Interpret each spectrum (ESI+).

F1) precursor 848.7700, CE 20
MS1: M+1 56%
575.504 / 100 "C37H67O4+", 576.503 / 41 "C36H66NO4+", 551.503 / 41 "C35H67O4+", 552.494 / 12 "C34H66NO4+", 577.510 / 11, 848.768 / 11 "C53H102NO6+ (precursor)", 109.101 / 4 "C8H13+", 552.532 / 4 "C35H70NO3+", 313.275 / 3, 239.236 / 3, 264.233 / 3, 263.232 / 3, 553.490 / 2
Assignment: Ion formula C53H102NO6+; adduct and structure open. Retention 507 s.

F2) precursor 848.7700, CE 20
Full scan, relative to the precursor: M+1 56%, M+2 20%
575.503 / 100 "C37H67O4+", 551.500 / 44 "C35H67O4+", 576.507 / 40, 552.504 / 19, 577.515 / 10 "C37H69O4+", 848.761 / 10 "C53H102NO6+ (precursor)", 263.239 / 5 "C18H31O+", 109.103 / 3, 313.269 / 3, 137.129 / 2, 549.499 / 2
Assignment: Lipid: TG 50:2 (C53H98O6, [M+NH4]+). Retention 506 s.

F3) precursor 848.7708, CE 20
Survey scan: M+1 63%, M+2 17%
575.504 / 100 "C37H67O4+", 551.506 / 38 "C35H67O4+", 576.505 / 26, 848.766 / 9 "C53H102NO6+ (precursor)", 577.509 / 9, 552.492 / 5, 552.518 / 5, 109.099 / 4 "C8H13+", 151.139 / 3, 263.239 / 3, 313.273 / 3, 549.480 / 2, 123.116 / 2, 135.112 / 2, 319.261 / 2, 263.224 / 2
Assignment: Ion formula C53H102NO6+; adduct and structure open. Class: Glycerolipids. Retention 505 s.

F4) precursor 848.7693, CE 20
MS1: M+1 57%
575.502 / 100 "C37H67O4+", 551.505 / 36 "C35H67O4+", 576.506 / 35, 552.504 / 17 "C34H66NO4+", 848.774 / 13 "C53H102NO6+ (precursor)", 577.510 / 6, 263.239 / 5 "C18H31O+", 239.234 / 4, 313.274 / 3, 575.440 / 2
Assignment: [M+NH4]+ of TG 50:2, C53H98O6 (rule-based lipid annotation). Sum composition; the individual chains are not resolved. Retention 506 s.

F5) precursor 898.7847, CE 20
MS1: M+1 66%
601.516 / 100 "C39H69O4+", 603.535 / 80 "C39H71O4+", 597.488 / 69 "C39H65O4+", 599.498 / 56 "C39H67O4+", 602.507 / 39, 604.542 / 35, 598.493 / 30, 881.765 / 25 "C57H101O6+ loss of NH3", 600.496 / 23 "C38H66NO4+", 882.746 / 15 "C56H100NO6+ loss of CH4", 602.536 / 14 "C35H72NO6+", 617.723 / 9, 606.551 / 9 "C38H72NO4+", 263.241 / 9, 135.118 / 8 "C10H15+", 385.345 / 8 "C27H45O+", 605.549 / 7 "C39H73O4+", 109.101 / 7 "C8H13+"
Assignment: Ion formula C57H104NO6+; adduct and structure open. Class: Glycerolipids. Retention 499 s.

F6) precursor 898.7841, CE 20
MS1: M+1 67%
601.522 / 100 "C39H69O4+", 603.533 / 97 "C39H71O4+", 597.487 / 94 "C39H65O4+", 604.534 / 57 "C38H70NO4+", 898.788 / 57 "C57H104NO6+ (precursor)", 602.521 / 39 "C38H68NO4+", 599.507 / 35 "C39H67O4+", 598.504 / 25 "C35H68NO6+", 881.761 / 24 "C57H101O6+ loss of NH3", 882.773 / 21, 598.477 / 17 "C38H64NO4+", 261.226 / 17, 137.136 / 13, 605.531 / 10, 109.104 / 9, 573.467 / 8, 597.443 / 8, 317.252 / 8
Assignment: Ion formula C57H104NO6+; adduct and structure open. Class: Glycerolipids. Retention 500 s.

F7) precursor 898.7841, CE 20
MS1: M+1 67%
898.782 / 100 "C57H104NO6+ (precursor)", 597.479 / 95, 601.521 / 74 "C39H69O4+", 603.531 / 70 "C39H71O4+", 597.501 / 48, 604.530 / 46 "C38H70NO4+", 598.489 / 39 "C38H64NO4+", 602.528 / 35, 881.761 / 33 "C57H101O6+ loss of NH3", 601.498 / 29, 599.512 / 27, 261.223 / 24 "C18H29O+", 882.782 / 22, 123.115 / 15 "C9H15+", 603.564 / 15, 133.089 / 14, 317.237 / 13, 175.150 / 9
Assignment: Ion formula C57H104NO6+; adduct and structure open. Class: Glycerolipids. Retention 501 s.

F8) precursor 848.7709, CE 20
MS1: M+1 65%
575.506 / 100 "C37H67O4+", 576.518 / 25 "C33H70NO6+", 551.500 / 22 "C35H67O4+", 576.493 / 14 "C36H66NO4+", 551.476 / 11, 552.505 / 6, 119.084 / 6 "C9H11+", 848.780 / 6 "C53H102NO6+ (precursor)", 552.531 / 5 "C35H70NO3+", 549.493 / 4 "C35H65O4+", 264.234 / 4 "C17H30NO+", 577.524 / 4, 263.219 / 4, 551.534 / 3, 239.244 / 3, 109.099 / 3, 578.525 / 2, 138.135 / 2
Assignment: Ion formula C53H102NO6+; adduct and structure open. Class: Glycerolipids. Retention 505 s.

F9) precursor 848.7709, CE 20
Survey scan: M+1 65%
575.501 / 100 "C37H67O4+", 576.510 / 36, 551.500 / 29 "C35H67O4+", 552.510 / 14, 577.521 / 10 "C37H69O4+", 848.773 / 9 "C53H102NO6+ (precursor)", 123.115 / 6, 239.236 / 3, 263.231 / 3, 313.282 / 3, 549.498 / 2, 109.097 / 2, 264.228 / 2, 263.242 / 2
Assignment: Lipid: TG 50:2 (C53H98O6, [M+NH4]+). Retention 505 s.

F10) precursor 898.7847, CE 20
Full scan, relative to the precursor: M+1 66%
601.517 / 100 "C39H69O4+", 597.490 / 77 "C39H65O4+", 898.785 / 62 "C57H104NO6+ (precursor)", 602.517 / 45 "C38H68NO4+", 604.539 / 40, 603.545 / 36, 603.519 / 36, 599.497 / 34, 598.486 / 24 "C38H64NO4+", 600.516 / 22 "C35H70NO6+", 881.742 / 19, 614.411 / 16, 261.227 / 11, 882.765 / 8, 600.490 / 8, 475.299 / 6, 173.135 / 6, 261.212 / 5
Assignment: Ion formula C57H104NO6+; adduct and structure open. Retention 499 s.

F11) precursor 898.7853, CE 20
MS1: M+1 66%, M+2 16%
603.528 / 100 "C39H71O4+", 601.522 / 73 "C39H69O4+", 898.783 / 50 "C57H104NO6+ (precursor)", 597.498 / 40, 598.486 / 34 "C38H64NO4+", 602.537 / 29 "C35H72NO6+", 604.541 / 26, 261.222 / 25 "C18H29O+", 597.459 / 20, 601.490 / 18, 599.498 / 13 "C39H67O4+", 125.842 / 10, 526.478 / 8 "C32H64NO4+", 797.516 / 7, 335.256 / 6 "C21H35O3+", 881.768 / 6 "C57H101O6+ loss of NH3", 605.583 / 6 "C40H77O3+", 601.401 / 6
Assignment: Ion formula C57H104NO6+; adduct and structure open. Class: Glycerolipids. Retention 502 s.

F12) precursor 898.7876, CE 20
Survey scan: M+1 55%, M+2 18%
597.487 / 100 "C39H65O4+", 603.534 / 49 "C39H71O4+", 898.786 / 40 "C57H104NO6+ (precursor)", 601.510 / 25, 604.541 / 23, 598.491 / 19, 602.522 / 16, 601.530 / 16, 123.112 / 14, 629.536 / 10, 261.214 / 10, 881.784 / 10, 883.766 / 9, 341.296 / 8, 599.495 / 7, 882.796 / 6, 149.129 / 6, 187.141 / 6
Assignment: Ion formula C57H104NO6+; adduct and structure open. Class: Glycerolipids. Retention 502 s.

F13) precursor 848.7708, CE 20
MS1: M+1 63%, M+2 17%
575.503 / 100 "C37H67O4+", 576.508 / 42, 551.508 / 33 "C35H67O4+", 552.508 / 13, 848.779 / 8 "C53H102NO6+ (precursor)", 577.519 / 7 "C37H69O4+", 239.238 / 4 "C16H31O+", 109.100 / 4, 553.513 / 4, 263.238 / 3, 549.474 / 2
Assignment: Lipid: TG 50:2 (C53H98O6, [M+NH4]+). Sum composition; the individual chains are not resolved. Retention 505 s.

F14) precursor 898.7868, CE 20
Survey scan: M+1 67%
603.529 / 100 "C39H71O4+", 601.525 / 91 "C39H69O4+", 898.787 / 70 "C57H104NO6+ (precursor)", 597.496 / 46, 598.493 / 42, 599.479 / 38, 597.471 / 37, 882.751 / 33 "C56H100NO6+ loss of CH4", 261.224 / 28 "C18H29O+", 123.116 / 28 "C9H15+", 604.549 / 25 "C35H74NO6+", 597.516 / 25, 604.518 / 19, 881.734 / 16, 605.537 / 15, 881.777 / 15, 599.507 / 14 "C39H67O4+", 341.292 / 14
Assignment: Ion formula C57H104NO6+; adduct and structure open. Class: Glycerolipids. Retention 501 s.

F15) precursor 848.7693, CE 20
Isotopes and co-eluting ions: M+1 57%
575.503 / 100 "C37H67O4+", 576.508 / 51, 551.501 / 46 "C35H67O4+", 552.510 / 18, 848.758 / 11, 577.515 / 9 "C37H69O4+", 263.231 / 7, 552.481 / 4, 313.276 / 4
Assignment: [M+NH4]+ of TG 50:2, C53H98O6 (rule-based lipid annotation). Sum composition; the individual chains are not resolved. Retention 506 s.

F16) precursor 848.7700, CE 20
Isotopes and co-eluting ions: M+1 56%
575.501 / 100 "C37H67O4+", 551.505 / 35 "C35H67O4+", 576.503 / 35, 552.502 / 16 "C34H66NO4+", 848.758 / 9, 577.505 / 8, 263.235 / 5 "C18H31O+", 239.237 / 3, 313.269 / 2, 553.512 / 2
Assignment: Ion formula C53H102NO6+; adduct and structure open. Class: Glycerolipids. Retention 507 s.

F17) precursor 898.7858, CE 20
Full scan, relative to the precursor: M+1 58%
601.523 / 100 "C39H69O4+", 603.542 / 53, 898.794 / 51 "C57H104NO6+ (precursor)", 602.523 / 42, 603.511 / 40, 599.506 / 35 "C39H67O4+", 597.498 / 32, 597.469 / 29, 601.495 / 24, 598.488 / 24 "C38H64NO4+", 604.531 / 22 "C38H70NO4+", 600.517 / 22 "C35H70NO6+", 161.128 / 12, 882.781 / 11, 881.743 / 11, 599.470 / 9 "C38H63O5+", 121.100 / 9 "C9H13+", 261.214 / 8
Assignment: Ion formula C57H104NO6+; adduct and structure open. Class: Glycerolipids. Retention 499 s.

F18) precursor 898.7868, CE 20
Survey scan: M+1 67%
603.537 / 100 "C39H71O4+", 601.520 / 82 "C39H69O4+", 597.490 / 78 "C39H65O4+", 881.760 / 59 "C57H101O6+ loss of NH3", 898.776 / 48 "C57H104NO6+ (precursor)", 604.532 / 38 "C38H70NO4+", 602.517 / 26 "C38H68NO4+", 598.479 / 20 "C38H64NO4+", 261.222 / 19 "C18H29O+", 598.502 / 18 "C35H68NO6+", 599.492 / 13, 602.547 / 12 "C39H72NO3+", 133.104 / 11, 602.492 / 10, 109.099 / 8, 882.786 / 7, 627.450 / 7, 163.142 / 7
Assignment: Ion formula C57H104NO6+; adduct and structure open. Class: Glycerolipids. Retention 502 s.

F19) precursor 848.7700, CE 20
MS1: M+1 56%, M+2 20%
575.500 / 100 "C37H67O4+", 576.507 / 40, 551.502 / 37 "C35H67O4+", 552.506 / 21, 109.096 / 7, 577.508 / 7, 848.782 / 5, 263.233 / 5, 239.234 / 3, 552.469 / 3, 245.231 / 2
Assignment: [M+NH4]+ of TG 50:2, C53H98O6 (rule-based lipid annotation). Retention 506 s.

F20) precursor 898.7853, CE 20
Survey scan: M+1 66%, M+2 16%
597.478 / 100, 603.536 / 78 "C39H71O4+", 601.517 / 65 "C39H69O4+", 601.546 / 54 "C36H73O6+", 881.764 / 48 "C57H101O6+ loss of NH3", 598.486 / 48 "C38H64NO4+", 604.539 / 33, 602.512 / 33 "C38H68NO4+", 603.510 / 26, 261.222 / 25 "C18H29O+", 604.514 / 24, 599.492 / 23, 882.772 / 20, 605.527 / 16, 599.523 / 12 "C36H71O6+", 261.241 / 11 "C15H33O3+", 135.110 / 10, 527.491 / 10
Assignment: Ion formula C57H104NO6+; adduct and structure open. Class: Glycerolipids. Retention 502 s.

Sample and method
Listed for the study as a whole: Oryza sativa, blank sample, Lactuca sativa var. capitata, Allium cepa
Acquired on: Waters Xevo G2 Q-Tof
Sample: tissue: leaf, stem; cultivar: Fresh red; organism: Allium cepa
Project: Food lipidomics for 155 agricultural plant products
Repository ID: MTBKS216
